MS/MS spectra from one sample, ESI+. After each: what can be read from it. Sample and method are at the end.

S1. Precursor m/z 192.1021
LARGE:
192.102 [C11H14NO2+ precursor]
SMALL:
50.962 / 52.046 / 58.066 [C3H8N+] / 59.050 [C3H7O+] / 65.979 / 66.075 / 76.040 [C2H6NO2+] / 91.054 [C7H7+] / 98.060 [C5H8NO+] / 105.070 [C8H9+] / 108.973 / 110.009 / 126.055 [C6H8NO2+] / 128.019 / 133.065 [C9H9O+] / 133.101 [C10H13+] / 135.044 [C8H7O2+] / 146.061 [C9H8NO+] / 150.092 [C9H12NO+] / 175.076 [C11H11O2+] / 177.055
Result: The ion is C11H14NO2+. (p = 0.97). tR 2.0 min.

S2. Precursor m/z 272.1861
LARGE:
58.066 [C3H8N+] / 272.186 [C14H26NO4+ precursor]
MEDIUM:
90.977 / 123.117 [C9H15+] / 175.076
SMALL:
56.940 / 59.069 / 81.070 [C6H9+] / 81.089 / 84.081 [C5H10N+] / 84.960 / 115.039 [C5H7O3+] / 133.065 [C9H9O+] / 140.144 [C9H18N+] / 144.120 / 165.099 / 174.900 / 192.138 [C12H18NO+] / 192.911 / 247.102 / 248.902
Result: Likely formula C14H25NO4 ([M+H]+, ion C14H26NO4+). (p = 0.97). tR 2.1 min.
Possible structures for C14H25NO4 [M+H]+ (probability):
CC1(C)CC(OC(=O)CCCC(=O)O)CC(C)(C)N1 (35%)
COC(=O)CCC(=O)OC1CC(C)(C)NC(C)(C)C1 (26%)
CC(CC(=O)OC1CC(C)(C)NC(C)(C)C1)C(=O)O (5%)
none of these (34%)

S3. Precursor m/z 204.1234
LARGE:
109.065 [C7H9O+] / 169.086 [C9H13O3+]
MEDIUM:
81.070 [C6H9+] / 90.977 / 123.081 [C8H11O+] / 146.061 / 188.070
SMALL:
58.066 / 77.910 / 79.054 [C6H7+] / 95.086 [C7H11+] / 99.044 [C5H7O2+] / 101.060 [C5H9O2+] / 111.044 [C6H7O2+] / 121.995 / 126.055 / 127.076 [C7H11O2+] / 141.091 [C8H13O2+] / 151.075 [C9H11O2+] / 187.097 [C9H15O4+] / 204.123 [C9H18NO4+ precursor]
Result: Likely formula C9H14O4 ([M+NH4]+, ion C9H18NO4+). (p = 0.94). tR 2.1 min.
Possible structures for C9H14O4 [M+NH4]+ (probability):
3-(2,2-dimethyl-5-oxooxolan-3-yl)propanoic acid, CC1(C)OC(=O)CC1CCC(=O)O (6%)
3-hydroxy-5,5-dimethyl-3-(2-oxopropyl)oxolan-2-one, CC(=O)CC1(O)CC(C)(C)OC1=O (4%)
none of these (90%)

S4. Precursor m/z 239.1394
LARGE:
105.034 [C7H5O+] / 149.060 [C9H9O2+] / 163.076 [C10H11O2+]
MEDIUM:
59.050 [C3H7O+] / 101.060 [C5H9O2+]
SMALL:
58.066 [C3H8N+] / 60.081 / 73.029 / 84.960 / 89.060 / 91.054 [C7H7+] / 106.037 / 133.086 / 135.044 / 150.063 / 164.079 / 181.050 / 193.134 / 194.118 / 195.122 / 196.096 / 222.281
Result: Likely formula C12H15NO3 ([M+NH4]+, ion C12H19N2O3+). (p = 0.96). tR 2.1 min.

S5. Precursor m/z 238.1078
LARGE:
105.034 [C7H5O+] / 149.060 [C9H9O2+] / 163.076 [C10H11O2+] / 177.055 [C10H9O3+]
MEDIUM:
59.050 [C3H7O+] / 145.029 [C9H5O2+] / 238.108 [C12H16NO4+ precursor]
SMALL:
58.066 [C3H8N+] / 73.029 [C3H5O2+] / 87.044 [C4H7O2+] / 89.060 [C4H9O2+] / 101.060 [C5H9O2+] / 117.030 / 125.943 / 135.044 [C8H7O2+] / 155.817 / 164.078 / 175.123 / 178.058 / 183.936 / 221.129 / 227.932
Result: The ion is C12H16NO4+. (p = 0.96). tR 2.2 min.

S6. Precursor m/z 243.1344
LARGE:
84.045 [C4H6NO+] / 86.097 [C5H12N+] / 132.102 [C6H14NO2+] / 197.129 [C10H17N2O2+]
SMALL:
87.100 / 129.066 [C5H9N2O2+] / 133.105 / 141.066 / 198.132 / 227.085 / 243.134 [C11H19N2O4+ precursor]
Result: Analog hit: Pyroglutamylvaline | CC(C)C(NC(=O)C1CCC(=O)N1)C(=O)O | [M+H]+ | delta +14.0157 | +CH2. Ion C11H19N2O4+, neutral C11H18N2O4. Probably one more CH2 (methylated form or homolog); the site is not known. Treat the relationship as a lead only. tR 2.2 min.

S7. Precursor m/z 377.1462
LARGE:
243.088 [C12H11N4O2+] / 377.146 [C17H21N4O6+ precursor]
SMALL:
57.034 [C3H5O+] / 61.029 [C2H5O2+] / 69.034 [C4H5O+] / 71.013 [C3H3O2+] / 71.050 [C4H7O+] / 73.029 [C3H5O2+] / 75.044 [C3H7O2+] / 81.034 [C5H5O+] / 99.044 [C5H7O2+] / 172.087 [C10H10N3+] / 197.118 / 200.082 [C11H10N3O+] / 216.077 [C11H10N3O2+] / 244.092 / 359.135 [C17H19N4O5+]
Result: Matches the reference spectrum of Riboflavin. Formula C17H20N4O6, ion [M+H]+, structure Cc1cc2nc3c(=O)[nH]c(=O)nc-3n(CC(O)C(O)C(O)CO)c2cc1C. Stereochemistry is not determined. tR 2.3 min.

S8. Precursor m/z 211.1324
LARGE:
149.060 [C9H9O2+]
MEDIUM:
105.034 [C7H5O+]
SMALL:
70.066 / 81.070 / 86.097 / 91.054 / 91.892 / 93.070 / 105.070 / 106.037 / 107.086 / 109.065 / 133.101 [C10H13+] / 136.076 / 147.117 / 150.063 / 151.039 / 151.112 [C10H15O+] / 155.071 / 175.112 / 193.123 / 211.131 [C12H19O3+ precursor]
Result: Likely formula C12H18O3 ([M+H]+, ion C12H19O3+). (p = 0.95). tR 2.3 min.

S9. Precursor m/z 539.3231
LARGE:
112.112 [C7H14N+] / 129.139 [C7H17N2+] / 147.044 [C9H7O2+] / 191.071 [C11H11O3+] / 248.128 [C14H18NO3+]
MEDIUM:
84.081 [C5H10N+] / 151.076 [C9H11O2+] / 155.118 [C8H15N2O+] / 204.102 [C12H14NO2+] / 319.202 [C18H27N2O3+] / 539.322 [C30H43N4O5+ precursor]
SMALL:
98.097 [C6H12N+] / 148.048 / 192.074 / 214.192 [C11H24N3O+] / 229.203 [C11H25N4O+] / 247.144 [C14H19N2O2+] / 249.132 / 275.175 [C16H23N2O2+] / 360.228 [C20H30N3O3+] / 375.240 [C20H31N4O3+] / 393.286 [C21H37N4O3+]
Result: Likely formula C30H42N4O5 ([M+H]+, ion C30H43N4O5+). (p = 0.97). tR 2.4 min.
Possible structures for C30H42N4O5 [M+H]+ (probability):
COc1ccc(C=CC(=O)N2CCCCNCCCNC(c3ccc(O)cc3)CC(=O)NCCC2)cc1OC (in silico) (13%)
none of these (87%)

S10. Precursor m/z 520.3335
LARGE:
89.060 [C4H9O2+]
MEDIUM:
133.086 [C6H13O3+]
SMALL:
56.903 / 87.044 [C4H7O2+] / 91.891 / 99.095 / 136.076 / 177.112 [C8H17O4+] / 196.082 [C6H14NO6+] / 366.696 / 453.335 / 518.776
Result: undecaethylene glycol, OCCOCCOCCOCCOCCOCCOCCOCCOCCOCCOCCO; C22H46O12, [M+NH4]+. No standard was run. (p = 0.92). tR 2.5 min.
Possible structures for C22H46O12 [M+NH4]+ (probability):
undecaethylene glycol, OCCOCCOCCOCCOCCOCCOCCOCCOCCOCCOCCO (92%)
none of these (8%)

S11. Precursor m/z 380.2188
LARGE:
187.144 [C9H19N2O2+]
MEDIUM:
215.139 [C10H19N2O3+]
SMALL:
74.060 [C3H8NO+] / 86.097 [C5H12N+] / 101.071 [C4H9N2O+] / 120.081 / 142.123 [C8H16NO+] / 143.118 [C7H15N2O+] / 166.086 / 188.148
Result: Likely formula C19H29N3O5 ([M+H]+, ion C19H30N3O5+). (p = 1.00). tR 2.6 min.
Possible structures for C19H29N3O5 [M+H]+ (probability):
Thr-Ile-Phe, CCC(C)C(NC(=O)C(N)C(C)O)C(=O)NC(Cc1ccccc1)C(=O)O (44%)
Thr-Leu-Phe, CC(C)CC(NC(=O)C(N)C(C)O)C(=O)NC(Cc1ccccc1)C(=O)O (7%)
none of these (49%)

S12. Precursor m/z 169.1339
LARGE:
58.066 [C3H8N+] / 72.081 [C4H10N+]
MEDIUM:
109.065 [C7H9O+] / 109.101 [C8H13+] / 111.081 [C7H11O+] / 127.112 [C8H15O+] / 142.123 [C8H16NO+]
SMALL:
57.070 [C4H9+] / 59.069 / 71.050 / 73.085 / 81.070 [C6H9+] / 83.086 / 88.953 / 100.112 / 107.086 / 111.044 / 112.084 / 123.081 [C8H11O+] / 125.096 [C8H13O+] / 128.020 / 146.030
Result: Likely formula C9H16N2O ([M+H]+, ion C9H17N2O+). (p = 0.92). tR 2.6 min.

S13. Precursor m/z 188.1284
LARGE:
111.081 [C7H11O+] / 125.096 [C8H13O+] / 153.091 [C9H13O2+]
MEDIUM:
83.086 [C6H11+] / 93.070 [C7H9+] / 107.086 [C8H11+]
SMALL:
55.055 [C4H7+] / 67.055 [C5H7+] / 69.070 [C5H9+] / 71.049 [C4H7O+] / 79.055 [C6H7+] / 81.070 [C6H9+] / 95.086 [C7H11+] / 109.065 [C7H9O+] / 109.101 [C8H13+] / 112.084 / 126.099 / 127.075 [C7H11O2+] / 135.117 / 154.095 / 170.118 [C9H16NO2+] / 171.101 [C9H15O3+]
Result: Likely formula C9H14O3 ([M+NH4]+, ion C9H18NO3+). Likely class: Lactones. (p = 0.92). tR 2.6 min.
Possible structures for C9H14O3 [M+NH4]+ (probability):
5-acetyl-4,4,5-trimethyloxolan-2-one, CC(=O)C1(C)OC(=O)CC1(C)C (6%)
7-acetyl-7-methyloxepan-2-one, CC(=O)C1(C)CCCCC(=O)O1 (4%)
none of these (90%)

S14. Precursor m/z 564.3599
LARGE:
89.060 [C4H9O2+] / 133.086 [C6H13O3+]
SMALL:
67.909 / 87.044 [C4H7O2+] / 91.892 / 94.045 / 98.084 / 117.842 / 121.029 [C7H5O2+] / 152.007 / 175.209 / 177.112 [C8H17O4+] / 181.999 / 262.120 / 270.734 / 503.064
Result: dodecaethylene glycol, OCCOCCOCCOCCOCCOCCOCCOCCOCCOCCOCCOCCO; C24H50O13, [M+NH4]+. No standard was run. (p = 0.94). tR 2.6 min.
Possible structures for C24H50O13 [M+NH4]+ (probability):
dodecaethylene glycol, OCCOCCOCCOCCOCCOCCOCCOCCOCCOCCOCCOCCO (94%)
none of these (6%)

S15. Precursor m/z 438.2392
LARGE:
147.044 [C9H7O2+ coumaroyl acylium] / 204.102 [C12H14NO2+]
MEDIUM:
72.081 [C4H10N+] / 275.176 [C16H23N2O2+] / 292.202 [C16H26N3O2+] / 438.239 [C25H32N3O4+ precursor]
SMALL:
112.112 / 119.049 [C8H7O+] / 129.139 [C7H17N2+] / 148.048 / 155.118 / 203.118 [C12H15N2O+] / 205.105 / 218.118 / 221.129 [C12H17N2O2+] / 274.192 [C16H24N3O+] / 276.179 / 293.206
Result: Neutral formula C25H31N3O4 ([M+H]+); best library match Dicoumaroyl Spermidine, SMILES Oc1ccc(C=CC(=O)NCCCNCCCCNC(=O)C=Cc2ccc(O)cc2)cc1. tR 2.6 min.

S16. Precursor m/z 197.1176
LARGE:
135.117 [C10H15+] / 179.107 [C11H15O2+] / 197.117 [C11H17O3+ precursor]
MEDIUM:
107.086 [C8H11+] / 133.101 [C10H13+] / 161.096 [C11H13O+]
SMALL:
91.054 [C7H7+] / 93.070 [C7H9+] / 95.049 [C6H7O+] / 105.070 [C8H9+] / 108.089 / 109.065 [C7H9O+] / 109.101 [C8H13+] / 119.086 [C9H11+] / 121.065 [C8H9O+] / 134.104 / 136.120 / 137.060 [C8H9O2+] / 137.096 [C9H13O+] / 151.112 [C10H15O+] / 162.100 / 180.110
Result: Loliolide, C11H16O3, [M+H]+, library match (level 2). SMILES CC1(C)CC(O)CC2(C)OC(=O)C=C12. tR 2.7 min.

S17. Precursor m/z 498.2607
LARGE:
177.055 [C10H9O3+] / 234.113 [C13H16NO3+]
MEDIUM:
72.081 / 145.029 [C9H5O2+] / 322.213 [C17H28N3O3+]
SMALL:
90.977 / 91.892 / 112.112 / 151.039 / 158.964 / 178.058 / 233.129 / 235.116 / 248.129 / 251.139 / 304.202 / 305.186 [C17H25N2O3+] / 323.217 / 498.261 [C27H36N3O6+ precursor]
Result: C27H35N3O6, [M+H]+: Di-feruloyl-spermidine or an isomer (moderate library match). COc1cc(C=CC(=O)NCCCCNCCCNC(=O)C=Cc2ccc(O)c(OC)c2)ccc1O. tR 2.7 min.

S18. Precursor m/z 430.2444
LARGE:
216.123 [C10H18NO4+]
MEDIUM:
123.117 [C9H15+] / 159.065 [C7H11O4+] / 430.244 [C21H36NO8+ precursor]
SMALL:
81.070 [C6H9+] / 84.081 [C5H10N+] / 89.060 / 90.977 / 95.086 / 99.044 [C5H7O2+] / 102.092 [C5H12NO+] / 115.039 [C5H7O3+] / 124.121 / 158.964 / 160.069 / 176.092 [C7H14NO4+] / 177.055 / 217.127 / 226.952 / 242.138
Result: Likely formula C21H35NO8 ([M+H]+, ion C21H36NO8+). (p = 0.98). tR 2.7 min.
Possible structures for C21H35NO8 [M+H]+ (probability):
COC(=O)CCC(=O)OCCN1C(C)(C)CC(OC(=O)CCC(=O)OC)CC1(C)C (58%)
none of these (42%)

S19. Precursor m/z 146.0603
LARGE:
118.065 [C8H8N+]
MEDIUM:
100.112 / 146.060 [C9H8NO+ precursor]
SMALL:
84.081 / 91.054 / 100.076 / 105.954 / 119.069 / 123.965 / 130.086
Result: The ion is C9H8NO+. (p = 1.00). tR 2.8 min.

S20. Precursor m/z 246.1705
LARGE:
109.065 [C7H9O+] / 124.087 / 169.086 [C9H13O3+]
MEDIUM:
123.081 [C8H11O+] / 135.081 [C9H11O+] / 193.123 [C12H17O2+] / 211.133 [C12H19O3+]
SMALL:
64.978 / 81.070 [C6H9+] / 101.060 [C5H9O2+] / 107.085 [C8H11+] / 109.101 [C8H13+] / 110.069 / 123.117 [C9H15+] / 141.091 [C8H13O2+] / 165.128 [C11H17O+] / 170.089 / 175.112 [C12H15O+] / 183.138 [C11H19O2+] / 228.159 [C12H22NO3+] / 229.107 / 229.143 [C12H21O4+]
Result: Likely formula C12H20O4 ([M+NH4]+, ion C12H24NO4+). (p = 0.94). tR 2.9 min.

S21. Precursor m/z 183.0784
LARGE:
98.984 [H4O4P+]
MEDIUM:
113.964 / 127.016 [C2H8O4P+]
SMALL:
72.937 / 84.960 / 90.948 / 131.974 / 141.959 / 155.047 [C4H12O4P+] / 159.969 / 183.078 [C6H16O4P+ precursor]
Result: Triethyl phosphate, CCOP(=O)(OCC)OCC; C6H15O4P, [M+H]+. No standard was run. Likely class: Organic phosphoric acids and derivatives. (p = 0.97). tR 2.9 min.
Possible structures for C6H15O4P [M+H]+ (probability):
Triethyl phosphate, CCOP(=O)(OCC)OCC (97%)
none of these (3%)

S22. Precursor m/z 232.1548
LARGE:
97.065 [C6H9O+]
MEDIUM:
99.044 [C5H7O2+] / 101.060 [C5H9O2+] / 123.080 [C8H11O+] / 217.107
SMALL:
55.055 [C4H7+] / 57.034 [C3H5O+] / 59.050 [C3H7O+] / 73.029 [C3H5O2+] / 95.086 [C7H11+] / 98.068 / 99.081 [C6H11O+] / 107.086 [C8H11+] / 109.101 [C8H13+] / 111.081 / 115.076 [C6H11O2+] / 137.096 [C9H13O+] / 143.107 / 155.106 / 164.930 / 173.081 [C8H13O4+] / 188.092 [C8H14NO4+]
Result: Likely formula C11H18O4 ([M+NH4]+, ion C11H22NO4+). (p = 0.95). tR 3.0 min.

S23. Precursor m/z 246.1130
LARGE:
121.065 [C8H9O+] / 228.102 [C14H14NO2+]
MEDIUM:
109.065 [C7H9O+] / 124.087 / 169.086 [C9H13O3+] / 200.107 [C13H14NO+]
SMALL:
80.050 [C5H6N+] / 93.070 / 94.065 [C6H8N+] / 107.049 [C7H7O+] / 122.068 / 123.081 [C8H11O+] / 133.065 [C9H9O+] / 137.096 / 144.081 [C10H10N+] / 155.107 / 170.089 / 188.107 [C12H14NO+] / 193.122 / 201.111 / 229.106 / 246.113 [C14H16NO3+ precursor]
Result: The ion is C14H16NO3+. (p = 0.94). tR 3.0 min.

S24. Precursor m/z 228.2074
LARGE:
72.081 [C4H10N+]
MEDIUM:
156.139 [C9H18NO+] / 183.149 [C10H19N2O+]
SMALL:
57.070 / 73.085 / 157.142 / 184.153
Result: The ion is C12H26N3O+. (p = 0.92). tR 3.1 min.

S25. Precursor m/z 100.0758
LARGE:
55.055 [C4H7+] / 57.070 [C4H9+] / 83.049 [C5H7O+] / 100.076 [C5H10NO+ precursor]
SMALL:
56.050 [C3H6N+] / 56.058 / 58.074 / 59.061 / 60.045 / 72.081 [C4H10N+] / 82.065 / 84.053
Result: The ion is C5H10NO+. (p = 1.00). tR 3.1 min.

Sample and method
Organism or sample type: Mus musculus
MS platform: Q Exactive
Study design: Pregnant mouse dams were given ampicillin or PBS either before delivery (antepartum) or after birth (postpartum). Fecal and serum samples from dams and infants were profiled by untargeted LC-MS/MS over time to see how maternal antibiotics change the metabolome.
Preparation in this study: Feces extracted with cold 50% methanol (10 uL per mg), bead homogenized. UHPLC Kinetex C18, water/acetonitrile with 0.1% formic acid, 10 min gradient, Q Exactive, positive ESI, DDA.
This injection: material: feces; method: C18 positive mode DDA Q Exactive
Study: Maternal Infant Mouse Antibiotics
Tags: antibiotics, milk
MassIVE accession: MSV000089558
